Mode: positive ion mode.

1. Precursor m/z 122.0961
77.0387 100 C6H5+ (loss of C2H7N)
106.0638 67
41.0382 47 C3H5+ (loss of C5H7N)
79.0541 42 C6H7+ (loss of C2H5N)
107.0730 26 C7H9N+•
122.0943 25
78.0344 17 C5H4N+ (loss of C3H8)
120.0792 14
65.0382 14 C5H5+ (loss of C3H7N)
89.0379 14
Call: Ion C8H12N+, likely [M+H]+ of C8H11N; structure open. Class: Pyridines and derivatives. Confidence 0.99. tR 12.8 min.
Structure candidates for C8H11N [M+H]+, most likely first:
2,4,6-Trimethylpyridine, Cc1cc(C)nc(C)c1 (0.28)
2,3,6-trimethylpyridine, Cc1ccc(C)c(C)n1 (0.06)
2,3,5-Trimethylpyridine, Cc1cnc(C)c(C)c1 (0.04)
none of these (0.62)

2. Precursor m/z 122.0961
122.0962 100 C8H12N+ (precursor)
79.0544 23 C6H7+ (loss of C2H5N)
106.0651 11 C7H8N+ (loss of CH4)
81.0694 10 C6H9+ (loss of C2H3N)
65.0381 7 C5H5+ (loss of C3H7N)
94.0650 4 C6H8N+ (loss of C2H4)
67.0539 4 C5H7+ (loss of C3H5N)
82.0653 3 C5H8N+ (loss of C3H4)
55.0532 3 C4H7+ (loss of C4H5N)
53.0388 2 C4H5+ (loss of C4H7N)
Call: The ion is C8H12N+. Class: Pyridines and derivatives. Confidence 1.00. tR 12.8 min.

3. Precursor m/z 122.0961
77.0388 100 C6H5+ (loss of C2H7N)
41.0388 89 C3H5+ (loss of C5H7N)
79.0546 72 C6H7+ (loss of C2H5N)
106.0645 64 C7H8N+ (loss of CH4)
53.0379 39 C4H5+ (loss of C4H7N)
92.0496 31 C6H6N+ (loss of C2H6)
80.0490 31 C5H6N+ (loss of C3H6)
51.0218 25 C4H3+ (loss of C4H9N)
65.0386 24 C5H5+ (loss of C3H7N)
66.0463 22
Call: Ion C8H12N+, likely [M+H]+ of C8H11N; structure open. Class: Pyridines and derivatives. Confidence 0.97. tR 12.8 min.
Structure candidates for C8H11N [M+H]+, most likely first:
2,4,6-Trimethylpyridine, Cc1cc(C)nc(C)c1 (0.28)
2,3,6-trimethylpyridine, Cc1ccc(C)c(C)n1 (0.06)
2,3,5-Trimethylpyridine, Cc1cnc(C)c(C)c1 (0.04)
none of these (0.62)

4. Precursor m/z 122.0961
122.0962 100 C8H12N+ (precursor)
79.0541 20 C6H7+ (loss of C2H5N)
81.0698 9 C6H9+ (loss of C2H3N)
106.0648 8 C7H8N+ (loss of CH4)
107.0714 8
53.0380 7 C4H5+ (loss of C4H7N)
66.0454 3
82.0653 3 C5H8N+ (loss of C3H4)
80.0480 3
65.0379 2 C5H5+ (loss of C3H7N)
Call: The ion is C8H12N+. Class: Pyridines and derivatives. Confidence 1.00. tR 12.9 min.

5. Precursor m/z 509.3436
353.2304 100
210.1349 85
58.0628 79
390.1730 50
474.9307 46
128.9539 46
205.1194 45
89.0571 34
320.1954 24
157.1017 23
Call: Not annotated. tR 13.1 min.

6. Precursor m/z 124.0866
124.0866 100 C6H10N3+ (precursor)
42.0329 81 C2H4N+ (loss of C4H6N2)
83.0602 73 C4H7N2+ (loss of C2H3N)
66.0329 14 C4H4N+ (loss of C2H6N2)
107.0607 11 C6H7N2+ (loss of NH3)
78.0407 3
80.0481 3
42.0658 1
83.1069 1
Call: The ion is C6H10N3+. Confidence 1.00. tR 12.8 min.

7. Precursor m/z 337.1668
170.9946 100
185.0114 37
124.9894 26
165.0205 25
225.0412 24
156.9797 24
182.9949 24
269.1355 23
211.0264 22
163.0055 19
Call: Unknown. tR 12.9 min.

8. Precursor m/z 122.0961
77.0377 100 C6H5+ (loss of C2H7N)
53.0378 70 C4H5+ (loss of C4H7N)
106.0651 63 C7H8N+ (loss of CH4)
79.0537 47 C6H7+ (loss of C2H5N)
41.0377 34 C3H5+ (loss of C5H7N)
120.0810 33
51.0223 28 C4H3+ (loss of C4H9N)
42.0327 27
107.0726 27 C7H9N+•
92.0471 18
Call: The ion is C8H12N+. Confidence 1.00. tR 12.8 min.

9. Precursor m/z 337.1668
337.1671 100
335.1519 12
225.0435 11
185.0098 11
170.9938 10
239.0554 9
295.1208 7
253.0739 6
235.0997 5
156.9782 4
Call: Not annotated. tR 12.9 min.

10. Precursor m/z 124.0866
124.0869 100 C6H10N3+ (precursor)
42.0334 77 C2H4N+ (loss of C4H6N2)
83.0605 73 C4H7N2+ (loss of C2H3N)
66.0343 7 C4H4N+ (loss of C2H6N2)
107.0588 5
84.0641 2
83.0944 2
41.0382 2
42.0668 1
41.9623 1
Call: The ion is C6H10N3+. Confidence 0.98. tR 12.8 min.

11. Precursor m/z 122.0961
122.0966 100 C8H12N+ (precursor)
79.0541 32 C6H7+ (loss of C2H5N)
53.0384 10 C4H5+ (loss of C4H7N)
106.0644 8 C7H8N+ (loss of CH4)
107.0721 6 C7H9N+•
81.0671 6
42.0331 3 C2H4N+ (loss of C6H8)
105.0686 3 C8H9+ (loss of NH3)
80.9390 2
54.0407 2
Call: Ion C8H12N+, likely [M+H]+ of C8H11N; structure open. Class: Pyridines and derivatives. Confidence 0.96. tR 13.0 min.
Structure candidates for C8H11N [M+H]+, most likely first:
2,4,6-Trimethylpyridine, Cc1cc(C)nc(C)c1 (0.48)
2,3,6-trimethylpyridine, Cc1ccc(C)c(C)n1 (0.06)
none of these (0.46)

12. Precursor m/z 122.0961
77.0383 100 C6H5+ (loss of C2H7N)
41.0377 86 C3H5+ (loss of C5H7N)
106.0648 69 C7H8N+ (loss of CH4)
53.0377 67 C4H5+ (loss of C4H7N)
79.0537 53 C6H7+ (loss of C2H5N)
51.0221 40 C4H3+ (loss of C4H9N)
42.0340 26 C2H4N+ (loss of C6H8)
65.0378 25 C5H5+ (loss of C3H7N)
92.0508 24
52.0302 20
Call: The ion is C8H12N+. Class: Pyridines and derivatives. Confidence 1.00. tR 13.0 min.

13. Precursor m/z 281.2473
97.1007 100 C7H13+
83.0859 61 C6H11+
263.2361 57 C18H31O+ (loss of H2O)
57.0694 54 C4H9+
69.0698 53 C5H9+
245.2258 46 C18H29+ (loss of 2 H2O)
81.0698 33 C6H9+
175.1483 31
95.0851 24 C7H11+
135.1157 22 C10H15+
Call: Level 3: C18H32O2 | [M+H]+ | FA 18:2 or isomer. tR 12.9 min.

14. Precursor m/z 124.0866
124.0866 100 C6H10N3+ (precursor)
42.0333 99 C2H4N+ (loss of C4H6N2)
83.0599 90 C4H7N2+ (loss of C2H3N)
107.0604 11 C6H7N2+ (loss of NH3)
42.0662 2
66.0330 2
83.9378 2
83.1168 2
83.1089 1
Call: The ion is C6H10N3+. Confidence 1.00. tR 13.1 min.

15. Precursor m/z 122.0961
79.0539 100 C6H7+ (loss of C2H5N)
77.0381 90 C6H5+ (loss of C2H7N)
106.0643 42 C7H8N+ (loss of CH4)
92.0494 35 C6H6N+ (loss of C2H6)
53.0389 30 C4H5+ (loss of C4H7N)
41.0378 30 C3H5+ (loss of C5H7N)
51.0215 15
67.0528 14
91.0536 13 C7H7+ (loss of CH5N)
65.0383 11 C5H5+ (loss of C3H7N)
Call: Ion C8H12N+, likely [M+H]+ of C8H11N; structure open. Class: Pyridines and derivatives. Confidence 0.98. tR 12.9 min.
Structure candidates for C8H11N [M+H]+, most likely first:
2,4,6-Trimethylpyridine, Cc1cc(C)nc(C)c1 (0.28)
2,3,6-trimethylpyridine, Cc1ccc(C)c(C)n1 (0.06)
2,3,5-Trimethylpyridine, Cc1cnc(C)c(C)c1 (0.04)
none of these (0.62)

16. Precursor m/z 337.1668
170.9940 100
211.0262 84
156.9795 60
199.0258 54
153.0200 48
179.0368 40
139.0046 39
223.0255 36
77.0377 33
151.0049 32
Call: Not annotated. tR 13.0 min.

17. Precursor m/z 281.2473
245.2263 100 C18H29+ (loss of 2 H2O)
97.1012 72 C7H13+
83.0847 64 C6H11+
69.0694 64 C5H9+
263.2350 63 C18H31O+ (loss of H2O)
57.0696 53 C4H9+
111.1161 49 C8H15+
133.1004 41 C10H13+
147.1155 41 C11H15+
109.1000 38 C8H13+
Call: The ion is C18H33O2+. Class: Fatty Acyls. Confidence 1.00. tR 12.9 min.

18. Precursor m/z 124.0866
42.0334 100 C2H4N+ (loss of C4H6N2)
83.0604 94 C4H7N2+ (loss of C2H3N)
124.0870 94 C6H10N3+ (precursor)
107.0604 8 C6H7N2+ (loss of NH3)
66.0338 4
80.0494 3
83.0952 2
42.0587 2
43.0190 2
98.9611 1
Call: The ion is C6H10N3+. Confidence 1.00. tR 12.8 min.

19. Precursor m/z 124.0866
124.0870 100 C6H10N3+ (precursor)
83.0605 96 C4H7N2+ (loss of C2H3N)
42.0334 74 C2H4N+ (loss of C4H6N2)
66.0333 9 C4H4N+ (loss of C2H6N2)
107.0598 9 C6H7N2+ (loss of NH3)
43.0307 3
42.0593 2
83.1071 2
46.0363 2
67.0161 2
Call: The ion is C6H10N3+. Confidence 1.00. tR 12.9 min.

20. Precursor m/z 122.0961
77.0381 100 C6H5+ (loss of C2H7N)
106.0650 74 C7H8N+ (loss of CH4)
53.0379 62 C4H5+ (loss of C4H7N)
41.0379 56 C3H5+ (loss of C5H7N)
80.0493 25 C5H6N+ (loss of C3H6)
120.0808 20
66.0449 19
79.0537 16 C6H7+ (loss of C2H5N)
65.0385 15 C5H5+ (loss of C3H7N)
66.0323 11
Call: The ion is C8H12N+. Class: Pyridines and derivatives. Confidence 1.00. tR 13.0 min.

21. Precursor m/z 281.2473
55.0541 100 C4H7+
83.0851 77 C6H11+
69.0696 66 C5H9+
97.1010 63 C7H13+
81.0697 52 C6H9+
57.0697 39 C4H9+
95.0856 38 C7H11+
67.0541 34 C5H7+
109.1014 33 C8H13+
135.1164 33 C10H15+
Call: The ion is C18H33O2+. Class: Fatty Acyls. Confidence 1.00. tR 12.9 min.

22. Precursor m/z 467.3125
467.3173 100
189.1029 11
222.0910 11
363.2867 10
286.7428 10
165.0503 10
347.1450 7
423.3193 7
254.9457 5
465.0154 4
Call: Not annotated. tR 12.9 min.

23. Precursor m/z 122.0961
122.0963 100 C8H12N+ (precursor)
79.0541 54 C6H7+ (loss of C2H5N)
107.0727 12 C7H9N+•
81.0695 10 C6H9+ (loss of C2H3N)
77.0387 10 C6H5+ (loss of C2H7N)
106.0643 8 C7H8N+ (loss of CH4)
41.0380 8 C3H5+ (loss of C5H7N)
53.0374 6
82.0655 5 C5H8N+ (loss of C3H4)
65.0387 3 C5H5+ (loss of C3H7N)
Call: Ion C8H12N+, likely [M+H]+ of C8H11N; structure open. Class: Pyridines and derivatives. Confidence 0.98. tR 12.8 min.
Structure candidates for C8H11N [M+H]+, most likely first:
2,4,6-Trimethylpyridine, Cc1cc(C)nc(C)c1 (0.48)
2,3,6-trimethylpyridine, Cc1ccc(C)c(C)n1 (0.06)
none of these (0.46)

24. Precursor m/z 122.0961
77.0385 100 C6H5+ (loss of C2H7N)
41.0381 82 C3H5+ (loss of C5H7N)
53.0380 44 C4H5+ (loss of C4H7N)
106.0649 28 C7H8N+ (loss of CH4)
79.0531 25 C6H7+ (loss of C2H5N)
55.0533 19 C4H7+ (loss of C4H5N)
91.0549 15 C7H7+ (loss of CH5N)
80.0489 12 C5H6N+ (loss of C3H6)
63.0215 11
119.0722 11
Call: Ion C8H12N+, likely [M+H]+ of C8H11N; structure open. Class: Pyridines and derivatives. Confidence 0.95. tR 13.0 min.
Structure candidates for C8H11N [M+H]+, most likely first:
2,4,6-Trimethylpyridine, Cc1cc(C)nc(C)c1 (0.28)
2,3,6-trimethylpyridine, Cc1ccc(C)c(C)n1 (0.06)
2,3,5-Trimethylpyridine, Cc1cnc(C)c(C)c1 (0.04)
none of these (0.62)

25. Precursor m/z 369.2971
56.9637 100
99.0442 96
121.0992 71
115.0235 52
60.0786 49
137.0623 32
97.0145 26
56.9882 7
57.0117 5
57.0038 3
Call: Not annotated. tR 12.8 min.

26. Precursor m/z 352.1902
216.0659 100 C12H10NO3+
352.1921 91 C22H26NO3+ (precursor)
296.1247 15
239.0923 14 C15H13NO2+•
237.0862 14
258.1113 14 C15H16NO3+ (loss of C7H10)
310.1470 13
293.1964 12
230.0810 12 C13H12NO3+
293.1134 11
Call: The ion is C22H26NO3+. Confidence 0.96. tR 13.1 min.

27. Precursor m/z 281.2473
83.0854 100 C6H11+
55.0539 93 C4H7+
69.0694 92 C5H9+
95.0847 74 C7H11+
97.1003 53 C7H13+
109.1013 41 C8H13+
81.0697 35 C6H9+
121.1014 33 C9H13+
57.0702 30 C4H9+
133.1009 27 C10H13+
Call: The ion is C18H33O2+. Class: Fatty Acyls. Confidence 1.00. tR 12.9 min.

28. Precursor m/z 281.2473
97.1002 100 C7H13+
95.0854 50 C7H11+
69.0696 43 C5H9+
83.0846 43 C6H11+
43.0536 40 C3H7+
161.1306 36
111.1166 34 C8H15+
57.0692 34 C4H9+
163.1488 32
81.0699 27 C6H9+
Call: The ion is C18H33O2+. Confidence 1.00. tR 13.0 min.

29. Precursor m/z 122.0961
122.0959 100 C8H12N+ (precursor)
79.0537 16 C6H7+ (loss of C2H5N)
53.0370 12
107.0722 11 C7H9N+•
81.0697 9 C6H9+ (loss of C2H3N)
77.0395 8
66.0464 6
41.0376 5 C3H5+ (loss of C5H7N)
106.0648 5 C7H8N+ (loss of CH4)
42.0336 3 C2H4N+ (loss of C6H8)
Call: The ion is C8H12N+. Confidence 1.00. tR 13.1 min.

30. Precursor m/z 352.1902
352.1909 100 C22H26NO3+ (precursor)
216.0651 85 C12H10NO3+
237.0846 16
230.0820 13
282.1124 12 C17H16NO3+ (loss of C5H10)
295.1383 10
258.1123 10 C15H16NO3+ (loss of C7H10)
280.1321 9 C18H18NO2+ (loss of C4H8O)
249.1251 8
298.1444 8 C18H20NO3+ (loss of C4H6)
Call: The ion is C22H26NO3+. Confidence 0.97. tR 12.9 min.

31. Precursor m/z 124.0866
42.0331 100 C2H4N+ (loss of C4H6N2)
124.0868 94 C6H10N3+ (precursor)
83.0602 91 C4H7N2+ (loss of C2H3N)
107.0596 16 C6H7N2+ (loss of NH3)
66.0334 7 C4H4N+ (loss of C2H6N2)
106.0638 6
78.0342 4
42.0585 3
80.0578 2
68.0571 2
Call: The ion is C6H10N3+. Confidence 1.00. tR 12.9 min.

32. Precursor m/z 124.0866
42.0335 100 C2H4N+ (loss of C4H6N2)
124.0867 79 C6H10N3+ (precursor)
83.0600 50 C4H7N2+ (loss of C2H3N)
107.0604 10 C6H7N2+ (loss of NH3)
66.0331 8 C4H4N+ (loss of C2H6N2)
79.0529 2
42.0667 2
109.8902 1
83.0949 1
Call: The ion is C6H10N3+. Confidence 1.00. tR 12.9 min.

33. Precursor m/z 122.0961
122.0965 100 C8H12N+ (precursor)
79.0538 24 C6H7+ (loss of C2H5N)
107.0725 11 C7H9N+•
81.0700 8 C6H9+ (loss of C2H3N)
41.0382 7 C3H5+ (loss of C5H7N)
106.0641 7 C7H8N+ (loss of CH4)
80.0497 3 C5H6N+ (loss of C3H6)
92.0482 3
66.0455 3
80.9406 2
Call: The ion is C8H12N+. Class: Pyridines and derivatives. Confidence 1.00. tR 13.0 min.

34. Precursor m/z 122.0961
122.0960 100 C8H12N+ (precursor)
79.0536 26 C6H7+ (loss of C2H5N)
107.0718 9 C7H9N+•
53.0374 6
106.0645 6 C7H8N+ (loss of CH4)
80.0603 5
65.0378 4 C5H5+ (loss of C3H7N)
41.0377 3 C3H5+ (loss of C5H7N)
81.0694 2 C6H9+ (loss of C2H3N)
93.0565 1
Call: Ion C8H12N+, likely [M+H]+ of C8H11N; structure open. Class: Pyridines and derivatives. Confidence 0.96. tR 13.0 min.
Structure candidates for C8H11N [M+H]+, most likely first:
2,4,6-Trimethylpyridine, Cc1cc(C)nc(C)c1 (0.48)
2,3,6-trimethylpyridine, Cc1ccc(C)c(C)n1 (0.06)
none of these (0.46)

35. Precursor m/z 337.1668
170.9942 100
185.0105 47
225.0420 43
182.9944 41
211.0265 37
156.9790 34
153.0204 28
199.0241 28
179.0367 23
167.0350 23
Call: No annotation. tR 12.9 min.

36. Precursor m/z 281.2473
97.1010 100 C7H13+
245.2265 87 C18H29+ (loss of 2 H2O)
111.1163 52 C8H15+
69.0697 50 C5H9+
83.0856 43 C6H11+
263.2365 42 C18H31O+ (loss of H2O)
179.1425 40 C12H19O+
175.1493 37
147.1168 31 C11H15+
81.0701 30 C6H9+
Call: Best ion formula, uncertain: C18H33O2+. Confidence 0.80. tR 12.9 min.

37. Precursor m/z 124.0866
42.0332 100 C2H4N+ (loss of C4H6N2)
124.0868 70 C6H10N3+ (precursor)
83.0603 58 C4H7N2+ (loss of C2H3N)
107.0595 7 C6H7N2+ (loss of NH3)
66.0335 3
93.0571 2
42.0660 2
82.0727 2
Call: The ion is C6H10N3+. Confidence 1.00. tR 13.0 min.

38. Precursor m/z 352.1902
216.0659 100 C12H10NO3+
352.1902 58 C22H26NO3+ (precursor)
244.0960 14 C14H14NO3+
230.0813 10 C13H12NO3+
270.1112 10 C16H16NO3+ (loss of C6H10)
242.0816 8 C14H12NO3+
57.0701 8 C4H9+
59.0602 8
172.0403 7
231.0836 6
Call: The ion is C22H26NO3+. Confidence 0.99. tR 12.8 min.

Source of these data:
Organism: Aspergillus section Flavi
Acquired on: Agilent Quadrupole Time-of-Flight LC/MS
Sample: material: agar culture plugs; extract: isopropanol:ethyl acetate (1:3) with 1% formic acid; medium: Czapek yeast agar (CYA); time: 7 days
Title: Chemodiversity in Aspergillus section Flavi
